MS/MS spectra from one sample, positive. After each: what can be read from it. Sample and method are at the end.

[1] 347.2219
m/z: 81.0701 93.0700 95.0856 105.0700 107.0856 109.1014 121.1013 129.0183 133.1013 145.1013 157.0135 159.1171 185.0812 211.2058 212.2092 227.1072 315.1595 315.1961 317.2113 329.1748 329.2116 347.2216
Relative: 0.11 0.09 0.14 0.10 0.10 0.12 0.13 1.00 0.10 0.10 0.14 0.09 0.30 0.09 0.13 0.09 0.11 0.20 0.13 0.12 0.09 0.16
annotation: [C6H9+] [C7H9+] [C7H11+] [C8H9+] [C8H11+] [C8H13+] [C9H13+] [C5H5O4+] [C10H13+] [C11H13+] - [C12H15+] [C9H13O4+] [C14H27O+] - - - [C20H27O3+ (loss of CH4O)] [C20H29O3+ (loss of CH2O)] - [C21H29O3+ (loss of H2O)] [C21H31O4+ (precursor)]
Likely formula C21H30O4 ([M+H]+, ion C21H31O4+). RT 583 s.

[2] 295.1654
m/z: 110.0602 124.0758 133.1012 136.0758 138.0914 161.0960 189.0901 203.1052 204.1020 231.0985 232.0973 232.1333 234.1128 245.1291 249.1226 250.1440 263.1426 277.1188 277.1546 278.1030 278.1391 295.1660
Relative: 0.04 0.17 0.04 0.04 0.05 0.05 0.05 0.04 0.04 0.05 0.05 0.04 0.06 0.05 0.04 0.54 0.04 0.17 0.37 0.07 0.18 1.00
annotation: [C6H8NO+] [C7H10NO+] [C10H13+] [C8H10NO+] [C8H12NO+] [C11H13O+] - - [C12H14NO2+ (loss of C3H9NO2)] - [C13H14NO3+ (loss of C2H9NO)] [C14H18NO2+ (loss of CH5NO2)] [C13H16NO3+ (loss of C2H7NO)] [C14H17N2O2+ (loss of CH6O2)] [C13H17N2O3+ (loss of C2H6O)] [C14H20NO3+ (loss of CH3NO)] - - [C15H21N2O3+ (loss of H2O)] - [C15H20NO4+ (loss of NH3)] [C15H23N2O4+ (precursor)]
Ion formula C15H23N2O4+; adduct and structure open. RT 198 s.

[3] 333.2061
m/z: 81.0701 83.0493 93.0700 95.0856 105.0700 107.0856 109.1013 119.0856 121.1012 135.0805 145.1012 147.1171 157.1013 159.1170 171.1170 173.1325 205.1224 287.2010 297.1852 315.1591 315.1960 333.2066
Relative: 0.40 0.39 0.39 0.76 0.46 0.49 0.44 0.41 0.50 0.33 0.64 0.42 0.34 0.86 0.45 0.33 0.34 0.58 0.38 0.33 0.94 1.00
annotation: [C6H9+] [C5H7O+] [C7H9+] [C7H11+] [C8H9+] [C8H11+] [C8H13+] [C9H11+] [C9H13+] [C9H11O+] [C11H13+] [C11H15+] [C12H13+] [C12H15+] [C13H15+] [C13H17+] [C13H17O2+] [C19H27O2+ (loss of CH2O2)] [C20H25O2+ (loss of 2 H2O)] - [C20H27O3+ (loss of H2O)] [C20H29O4+ (precursor)]
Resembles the [M+H-H2O]+ spectrum of 12,15-dihydroxy-7-methyl-8-oxabicyclo[11.3.0]hexadeca-2,10-dien-9-one (CC1CCCC=CC2CC(O)CC2C(O)C=CC(=O)O1, m/z 263.1642); the precursor differs by +C4H6O. Ion formula C20H29O4+. The link is tentative. RT 537 s.

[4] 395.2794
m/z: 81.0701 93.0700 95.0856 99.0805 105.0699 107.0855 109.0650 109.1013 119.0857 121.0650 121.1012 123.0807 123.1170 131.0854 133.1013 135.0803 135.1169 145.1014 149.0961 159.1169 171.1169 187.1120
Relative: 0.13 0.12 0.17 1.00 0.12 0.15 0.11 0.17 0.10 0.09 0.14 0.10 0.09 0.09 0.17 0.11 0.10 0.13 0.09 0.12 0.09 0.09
annotation: [C6H9+] [C7H9+] [C7H11+] [C6H11O+] [C8H9+] [C8H11+] [C7H9O+] [C8H13+] [C9H11+] [C8H9O+] [C9H13+] [C8H11O+] [C9H15+] [C10H11+] [C10H13+] [C9H11O+] [C10H15+] [C11H13+] [C10H13O+] [C12H15+] [C13H15+] [C13H15O+]
Ion formula C23H39O5+; adduct and structure open. RT 587 s.

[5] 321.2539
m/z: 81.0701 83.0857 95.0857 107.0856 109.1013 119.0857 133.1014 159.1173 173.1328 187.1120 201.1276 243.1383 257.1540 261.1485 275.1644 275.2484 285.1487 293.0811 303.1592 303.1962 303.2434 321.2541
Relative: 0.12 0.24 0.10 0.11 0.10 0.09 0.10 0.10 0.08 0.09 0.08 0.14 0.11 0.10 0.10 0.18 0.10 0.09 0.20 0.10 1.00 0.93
annotation: [C6H9+] [C6H11+] [C7H11+] [C8H11+] [C8H13+] [C9H11+] [C10H13+] [C12H15+] [C13H17+] - - - - - - [C18H31N2+ (loss of CH2O2)] - - - - [C19H31N2O+ (loss of H2O)] [C19H33N2O2+ (precursor)]
Ion formula C19H33N2O2+; adduct and structure open. RT 484 s.

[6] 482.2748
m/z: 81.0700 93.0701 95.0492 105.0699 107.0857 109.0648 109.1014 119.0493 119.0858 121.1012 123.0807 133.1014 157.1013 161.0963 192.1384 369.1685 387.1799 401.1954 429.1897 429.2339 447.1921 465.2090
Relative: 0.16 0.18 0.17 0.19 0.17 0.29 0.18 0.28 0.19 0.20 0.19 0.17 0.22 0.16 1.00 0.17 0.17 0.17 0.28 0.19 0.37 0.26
annotation: [C6H9+] [C7H9+] [C6H7O+] [C8H9+] [C8H11+] [C7H9O+] [C8H13+] [C8H7O+] [C9H11+] [C9H13+] [C8H11O+] [C10H13+] [C12H13+] [C11H13O+] [C12H18NO+] - [C22H27O6+ (loss of C3H13NO2)] [C23H29O6+ (loss of C2H11NO2)] - - - -
Ion formula C25H40NO8+; adduct and structure open. RT 475 s.

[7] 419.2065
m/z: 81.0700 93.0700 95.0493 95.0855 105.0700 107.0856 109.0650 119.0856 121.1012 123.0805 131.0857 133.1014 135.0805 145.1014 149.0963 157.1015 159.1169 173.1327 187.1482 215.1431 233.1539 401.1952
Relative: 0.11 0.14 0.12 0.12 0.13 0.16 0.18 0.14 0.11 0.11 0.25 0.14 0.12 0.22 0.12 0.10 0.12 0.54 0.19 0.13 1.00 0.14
annotation: [C6H9+] [C7H9+] [C6H7O+] [C7H11+] [C8H9+] [C8H11+] [C7H9O+] [C9H11+] [C9H13+] [C8H11O+] [C10H11+] [C10H13+] [C9H11O+] [C11H13+] [C10H13O+] [C12H13+] [C12H15+] [C13H17+] [C14H19+] [C15H19O+] [C15H21O2+] [C23H29O6+ (loss of H2O)]
Ion formula C23H31O7+; adduct and structure open. RT 458 s.

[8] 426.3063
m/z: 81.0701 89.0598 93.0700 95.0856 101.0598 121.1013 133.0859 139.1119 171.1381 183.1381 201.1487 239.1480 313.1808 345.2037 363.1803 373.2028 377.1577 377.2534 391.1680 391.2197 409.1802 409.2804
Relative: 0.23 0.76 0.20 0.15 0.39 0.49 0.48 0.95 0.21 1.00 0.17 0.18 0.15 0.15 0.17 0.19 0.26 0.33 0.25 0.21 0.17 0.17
annotation: [C6H9+] [C4H9O2+] [C7H9+] [C7H11+] [C5H9O2+] [C9H13+] [C6H13O3+] [C9H15O+] [C10H19O2+] [C11H19O2+] [C11H21O3+] - - - - - - [C19H37O7+ (loss of CH7NO)] - - - [C20H41O8+ (loss of NH3)]
Likely formula C20H40O8 ([M+NH4]+, ion C20H44NO8+). RT 502 s.

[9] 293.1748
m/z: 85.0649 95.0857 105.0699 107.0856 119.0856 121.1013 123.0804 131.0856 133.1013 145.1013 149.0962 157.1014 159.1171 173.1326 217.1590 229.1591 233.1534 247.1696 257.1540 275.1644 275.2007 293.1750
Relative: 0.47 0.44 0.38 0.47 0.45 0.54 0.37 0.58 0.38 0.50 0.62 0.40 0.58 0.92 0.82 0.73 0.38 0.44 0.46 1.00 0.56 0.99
annotation: - [C7H11+] [C8H9+] [C8H11+] [C9H11+] [C9H13+] [C8H11O+] [C10H11+] [C10H13+] [C11H13+] [C10H13O+] [C12H13+] [C12H15+] - - [C16H21O+ (loss of CH2O2 + H2O)] [C15H21O2+ (loss of C2H4O2)] [C16H23O2+ (loss of CH2O2)] [C17H21O2+ (loss of 2 H2O)] [C17H23O3+ (loss of H2O)] - [C17H25O4+ (precursor)]
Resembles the [M+H]+ spectrum of parthenolide (C=C1C(=O)OC2C1CCC(C)=CCCC1(C)OC21, m/z 249.1485); the precursor differs by +C2H4O. So [M+H]+ of C17H24O4. Treat the relationship as a lead only. RT 517 s.

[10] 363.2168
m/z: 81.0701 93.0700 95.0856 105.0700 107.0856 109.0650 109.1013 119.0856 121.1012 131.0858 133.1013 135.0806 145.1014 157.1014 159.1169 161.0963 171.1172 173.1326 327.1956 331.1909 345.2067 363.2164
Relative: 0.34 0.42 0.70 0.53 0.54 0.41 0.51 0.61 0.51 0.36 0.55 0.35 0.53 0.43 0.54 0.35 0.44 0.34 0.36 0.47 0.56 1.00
annotation: [C6H9+] [C7H9+] [C7H11+] [C8H9+] [C8H11+] [C7H9O+] [C8H13+] [C9H11+] [C9H13+] [C10H11+] [C10H13+] [C9H11O+] [C11H13+] [C12H13+] [C12H15+] [C11H13O+] [C13H15+] [C13H17+] [C21H27O3+ (loss of 2 H2O)] [C20H27O4+ (loss of CH4O)] [C21H29O4+ (loss of H2O)] [C21H31O5+ (precursor)]
Ion formula C21H31O5+; adduct and structure open. RT 578 s.

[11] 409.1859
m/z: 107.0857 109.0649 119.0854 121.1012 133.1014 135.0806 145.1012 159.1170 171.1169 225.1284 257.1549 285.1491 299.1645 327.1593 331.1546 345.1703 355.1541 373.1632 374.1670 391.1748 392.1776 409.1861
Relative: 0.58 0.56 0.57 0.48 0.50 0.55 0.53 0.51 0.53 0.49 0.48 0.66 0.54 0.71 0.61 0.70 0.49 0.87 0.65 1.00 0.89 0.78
annotation: [C8H11+] [C7H9O+] [C9H11+] [C9H13+] [C10H13+] [C9H11O+] [C11H13+] [C12H15+] [C13H15+] [C16H17O+] - [C18H21O3+] [C19H23O3+] [C20H23O4+ (loss of CH6O4)] [C19H23O5+ (loss of C2H6O3)] [C20H25O5+ (loss of CH2O2 + H2O)] [C21H23O5+ (loss of 3 H2O)] - - [C21H27O7+ (loss of H2O)] - [C21H29O8+ (precursor)]
Ion formula C21H29O8+; adduct and structure open. RT 377 s.

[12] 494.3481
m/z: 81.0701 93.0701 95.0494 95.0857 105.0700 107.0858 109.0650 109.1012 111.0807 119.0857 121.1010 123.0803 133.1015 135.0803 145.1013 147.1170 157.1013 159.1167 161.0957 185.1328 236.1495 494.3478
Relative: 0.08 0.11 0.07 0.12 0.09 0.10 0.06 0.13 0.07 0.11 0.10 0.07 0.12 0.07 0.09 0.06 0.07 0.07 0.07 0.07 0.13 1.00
annotation: [C6H9+] [C7H9+] [C6H7O+] [C7H11+] [C8H9+] [C8H11+] [C7H9O+] [C8H13+] [C7H11O+] [C9H11+] [C9H13+] [C8H11O+] [C10H13+] [C9H11O+] [C11H13+] [C11H15+] [C12H13+] [C12H15+] [C11H13O+] [C14H17+] [C10H22NO5+] [C28H48NO6+ (precursor)]
Ion formula C28H48NO6+; adduct and structure open. RT 572 s.

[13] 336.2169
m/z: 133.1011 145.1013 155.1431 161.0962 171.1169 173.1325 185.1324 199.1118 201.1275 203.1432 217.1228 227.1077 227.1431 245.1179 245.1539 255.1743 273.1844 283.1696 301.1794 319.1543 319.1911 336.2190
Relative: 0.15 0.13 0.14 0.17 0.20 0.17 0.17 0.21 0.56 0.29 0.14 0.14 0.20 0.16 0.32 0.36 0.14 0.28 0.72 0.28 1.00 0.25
annotation: [C10H13+] [C11H13+] [C10H19O+] [C11H13O+] [C13H15+] [C13H17+] [C14H17+] - [C14H17O+] [C14H19O+] [C14H17O2+] - [C16H19O+] - [C16H21O2+ (loss of C3H9NO2)] [C18H23O+ (loss of CH7NO3)] [C18H25O2+ (loss of CH5NO2)] [C19H23O2+ (loss of 2 H2O + NH3)] [C19H25O3+ (loss of H2O + NH3)] - [C19H27O4+ (loss of NH3)] [C19H30NO4+ (precursor)]
Likely formula C19H26O4 ([M+NH4]+, ion C19H30NO4+). RT 510 s.

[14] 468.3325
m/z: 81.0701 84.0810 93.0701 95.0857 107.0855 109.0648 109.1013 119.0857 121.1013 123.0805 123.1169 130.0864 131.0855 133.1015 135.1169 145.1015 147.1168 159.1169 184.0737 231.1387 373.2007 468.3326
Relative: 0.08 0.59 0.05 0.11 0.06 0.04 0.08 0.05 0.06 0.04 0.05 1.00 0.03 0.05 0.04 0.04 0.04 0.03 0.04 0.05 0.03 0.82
annotation: [C6H9+] [C5H10N+] [C7H9+] [C7H11+] [C8H11+] [C7H9O+] [C8H13+] [C9H11+] [C9H13+] - [C9H15+] [C6H12NO2+] - [C10H13+] - [C11H13+] - - - [C15H19O2+] - [C26H46NO6+ (precursor)]
Best ion formula, uncertain: C26H46NO6+. This ion alone may not settle the call. RT 575 s.

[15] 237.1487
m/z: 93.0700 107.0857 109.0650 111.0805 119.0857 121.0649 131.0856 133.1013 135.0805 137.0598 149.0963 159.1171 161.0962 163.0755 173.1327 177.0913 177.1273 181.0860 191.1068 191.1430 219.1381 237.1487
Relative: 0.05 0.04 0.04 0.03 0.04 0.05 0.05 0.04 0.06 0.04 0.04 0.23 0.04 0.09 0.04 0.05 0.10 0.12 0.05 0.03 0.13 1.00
annotation: [C7H9+] [C8H11+] [C7H9O+] [C7H11O+] [C9H11+] [C8H9O+] [C10H11+] [C10H13+] [C9H11O+] - [C10H13O+ (loss of C4H8O2)] [C12H15+ (loss of C2H6O3)] [C11H13O+ (loss of C3H8O2)] [C10H11O2+ (loss of C4H10O)] [C13H17+ (loss of CH2O2 + H2O)] [C11H13O2+ (loss of C3H8O)] [C12H17O+ (loss of C2H4O2)] - [C12H15O2+ (loss of C2H6O)] [C13H19O+ (loss of CH2O2)] [C14H19O2+ (loss of H2O)] [C14H21O3+ (precursor)]
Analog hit: Damsin | C=C1C(=O)OC2C1CCC(C)C1CCC(=O)C12C | [M+H]+ | delta -12.0000 | -C. That gives C14H20O3 ([M+H]+). Treat the relationship as a lead only. RT 400 s.

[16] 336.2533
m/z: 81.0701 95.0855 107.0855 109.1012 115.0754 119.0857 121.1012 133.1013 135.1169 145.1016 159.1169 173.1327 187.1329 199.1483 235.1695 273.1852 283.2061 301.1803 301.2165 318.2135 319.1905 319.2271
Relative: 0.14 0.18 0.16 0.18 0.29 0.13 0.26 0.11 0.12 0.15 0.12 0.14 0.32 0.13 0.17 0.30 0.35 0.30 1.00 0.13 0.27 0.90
annotation: [C6H9+] [C7H11+] [C8H11+] [C8H13+] [C6H11O2+] [C9H11+] [C9H13+] [C10H13+] [C10H15+] [C11H13+] [C12H15+] [C13H17+] [C10H19O3+] - [C15H23O2+] [C18H25O2+ (loss of C2H9NO)] [C20H27O+ (loss of 2 H2O + NH3)] - [C20H29O2+ (loss of H2O + NH3)] - - [C20H31O3+ (loss of NH3)]
Ion formula C20H34NO3+; adduct and structure open. RT 588 s.

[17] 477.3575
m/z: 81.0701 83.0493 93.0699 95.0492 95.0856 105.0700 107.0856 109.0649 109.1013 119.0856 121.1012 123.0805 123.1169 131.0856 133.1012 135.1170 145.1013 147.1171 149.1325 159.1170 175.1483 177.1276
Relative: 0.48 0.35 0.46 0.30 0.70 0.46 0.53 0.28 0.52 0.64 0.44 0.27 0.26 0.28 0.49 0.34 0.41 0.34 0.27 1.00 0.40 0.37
annotation: [C6H9+] [C5H7O+] [C7H9+] [C6H7O+] [C7H11+] [C8H9+] [C8H11+] [C7H9O+] [C8H13+] [C9H11+] [C9H13+] [C8H11O+] [C9H15+] [C10H11+] [C10H13+] [C10H15+] [C11H13+] [C11H15+] [C11H17+] [C12H15+] [C13H19+] [C12H17O+]
Ion formula C29H49O5+; adduct and structure open. RT 589 s.

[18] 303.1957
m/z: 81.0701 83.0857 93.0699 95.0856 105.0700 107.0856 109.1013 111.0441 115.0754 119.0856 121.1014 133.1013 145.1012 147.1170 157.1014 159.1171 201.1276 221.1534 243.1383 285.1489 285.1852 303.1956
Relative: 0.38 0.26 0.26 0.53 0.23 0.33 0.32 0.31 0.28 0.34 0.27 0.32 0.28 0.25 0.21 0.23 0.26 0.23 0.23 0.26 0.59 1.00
annotation: [C6H9+] [C6H11+] [C7H9+] [C7H11+] [C8H9+] [C8H11+] [C8H13+] [C6H7O2+] [C6H11O2+] [C9H11+] [C9H13+] [C10H13+] [C11H13+] [C11H15+] [C12H13+] [C12H15+] [C14H17O+] [C14H21O2+ (loss of C5H6O)] [C16H19O2+ (loss of C3H8O)] - [C19H25O2+ (loss of H2O)] [C19H27O3+ (precursor)]
Ion formula C19H27O3+; adduct and structure open. RT 579 s.

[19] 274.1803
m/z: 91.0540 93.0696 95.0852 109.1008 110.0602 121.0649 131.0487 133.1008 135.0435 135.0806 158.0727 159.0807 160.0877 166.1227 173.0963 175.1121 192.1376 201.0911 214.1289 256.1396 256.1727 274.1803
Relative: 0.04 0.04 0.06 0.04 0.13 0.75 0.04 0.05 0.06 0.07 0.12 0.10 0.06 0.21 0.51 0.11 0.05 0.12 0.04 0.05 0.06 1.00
annotation: [C7H7+] [C7H9+] [C7H11+] [C8H13+] [C6H8NO+] [C8H9O+] [C9H7O+] [C10H13+] [C8H7O2+] [C9H11O+] [C11H10O+•] [C11H11O+] - [C10H16NO+] [C12H13O+] [C12H15O+ (loss of C5H9NO)] [C12H18NO+ (loss of C5H6O)] [C13H13O2+ (loss of C4H11N)] - - - [C17H24NO2+ (precursor)]
Likely formula C17H23NO2 ([M+H]+, ion C17H24NO2+). RT 576 s.
Candidates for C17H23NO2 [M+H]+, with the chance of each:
  6-(4-methoxyphenyl)-N-(2-methylpropyl)hexa-2,4-dienamide, COc1ccc(CC=CC=CC(=O)NCC(C)C)cc1 (43%)
  something else (57%)

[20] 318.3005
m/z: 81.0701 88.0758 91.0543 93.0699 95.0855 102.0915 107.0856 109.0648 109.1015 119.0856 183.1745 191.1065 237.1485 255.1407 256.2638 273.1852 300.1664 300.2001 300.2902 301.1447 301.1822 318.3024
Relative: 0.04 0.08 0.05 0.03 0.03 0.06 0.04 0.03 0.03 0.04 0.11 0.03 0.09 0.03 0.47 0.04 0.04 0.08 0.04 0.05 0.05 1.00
annotation: [C6H9+] - [C7H7+] [C7H9+] [C7H11+] - [C8H11+] [C7H9O+] [C8H13+] [C9H11+] - - - - [C16H34NO+ (loss of C2H6O2)] - - - [C18H38NO2+ (loss of H2O)] - - [C18H40NO3+ (precursor)]
Ion formula C18H40NO3+; adduct and structure open. RT 516 s.

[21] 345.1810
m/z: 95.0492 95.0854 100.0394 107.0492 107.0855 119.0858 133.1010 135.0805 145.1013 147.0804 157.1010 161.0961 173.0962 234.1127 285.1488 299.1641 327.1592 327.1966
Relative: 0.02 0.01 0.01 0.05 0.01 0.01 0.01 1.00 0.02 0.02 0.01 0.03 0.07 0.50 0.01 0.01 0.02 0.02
annotation: - - - [C7H7O+] - - - [C9H11O+] - - - - [C12H13O+] [C13H16NO3+] - - - -
Ion formula C19H25N2O4+; adduct and structure open. RT 493 s.

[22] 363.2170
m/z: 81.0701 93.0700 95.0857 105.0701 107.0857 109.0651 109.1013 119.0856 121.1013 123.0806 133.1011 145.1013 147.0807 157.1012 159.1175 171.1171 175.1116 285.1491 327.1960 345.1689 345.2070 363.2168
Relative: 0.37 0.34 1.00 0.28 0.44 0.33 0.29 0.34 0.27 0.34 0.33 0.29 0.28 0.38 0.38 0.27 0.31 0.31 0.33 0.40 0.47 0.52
annotation: [C6H9+] [C7H9+] [C7H11+] [C8H9+] [C8H11+] [C7H9O+] [C8H13+] [C9H11+] [C9H13+] [C8H11O+] [C10H13+] [C11H13+] [C10H11O+] [C12H13+] [C12H15+] [C13H15+] [C12H15O+] [C18H21O3+ (loss of C3H10O2)] [C21H27O3+ (loss of 2 H2O)] - [C21H29O4+ (loss of H2O)] [C21H31O5+ (precursor)]
Ion formula C21H31O5+; adduct and structure open. RT 540 s.

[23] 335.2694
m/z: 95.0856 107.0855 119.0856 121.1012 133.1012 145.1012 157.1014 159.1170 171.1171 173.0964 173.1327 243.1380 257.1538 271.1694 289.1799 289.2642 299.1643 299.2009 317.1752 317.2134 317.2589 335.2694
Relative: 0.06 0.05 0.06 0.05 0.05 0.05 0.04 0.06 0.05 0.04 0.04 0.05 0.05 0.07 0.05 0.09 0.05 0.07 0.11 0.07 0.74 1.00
annotation: [C7H11+] [C8H11+] [C9H11+] [C9H13+] [C10H13+] [C11H13+] [C12H13+] [C12H15+] [C13H15+] [C12H13O+] [C13H17+] - - - - [C19H33N2+ (loss of CH2O2)] - - - - [C20H33N2O+ (loss of H2O)] [C20H35N2O2+ (precursor)]
Ion formula C20H35N2O2+; adduct and structure open. RT 464 s.

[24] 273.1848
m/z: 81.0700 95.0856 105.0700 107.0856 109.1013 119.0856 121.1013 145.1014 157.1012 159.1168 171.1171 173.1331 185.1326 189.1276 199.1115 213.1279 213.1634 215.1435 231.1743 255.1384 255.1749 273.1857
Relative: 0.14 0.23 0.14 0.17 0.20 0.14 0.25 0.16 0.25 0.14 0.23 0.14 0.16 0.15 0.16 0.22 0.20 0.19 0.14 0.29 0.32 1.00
annotation: [C6H9+] [C7H11+] [C8H9+] [C8H11+] [C8H13+] [C9H11+] [C9H13+] [C11H13+] [C12H13+] [C12H15+] [C13H15+] [C13H17+] [C14H17+ (loss of C4H8O2)] [C13H17O+ (loss of C5H8O)] [C14H15O+ (loss of C4H10O)] [C15H17O+ (loss of C3H8O)] [C16H21+ (loss of C2H4O2)] [C15H19O+ (loss of C3H6O)] [C16H23O+ (loss of C2H2O)] - [C18H23O+ (loss of H2O)] [C18H25O2+ (precursor)]
Ion formula C18H25O2+; adduct and structure open. RT 567 s.

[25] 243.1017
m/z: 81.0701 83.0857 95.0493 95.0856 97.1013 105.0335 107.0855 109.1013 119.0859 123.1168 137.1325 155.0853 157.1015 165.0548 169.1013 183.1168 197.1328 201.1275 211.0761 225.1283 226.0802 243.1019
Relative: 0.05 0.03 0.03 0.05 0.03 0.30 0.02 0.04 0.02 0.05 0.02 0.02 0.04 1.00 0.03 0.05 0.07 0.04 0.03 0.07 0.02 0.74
annotation: [C6H9+] - - [C7H11+] - [C7H5O+] - - - - - - - [C9H9O3+ (loss of C6H6)] - - - - - - - [C15H15O3+ (precursor)]
Likely formula C15H14O3 ([M+H]+, ion C15H15O3+). Class: Benzene and substituted derivatives. RT 574 s.

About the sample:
Source given for the study: environmental samples
Instrument: Q Exactive
Study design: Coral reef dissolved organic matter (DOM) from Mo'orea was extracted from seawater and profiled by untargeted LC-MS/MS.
Setting: coral reef, Mo'orea
Method: Q Exactive LC-MS/MS, PPL extract
Material: seawater DOM (PPL extract)
Title: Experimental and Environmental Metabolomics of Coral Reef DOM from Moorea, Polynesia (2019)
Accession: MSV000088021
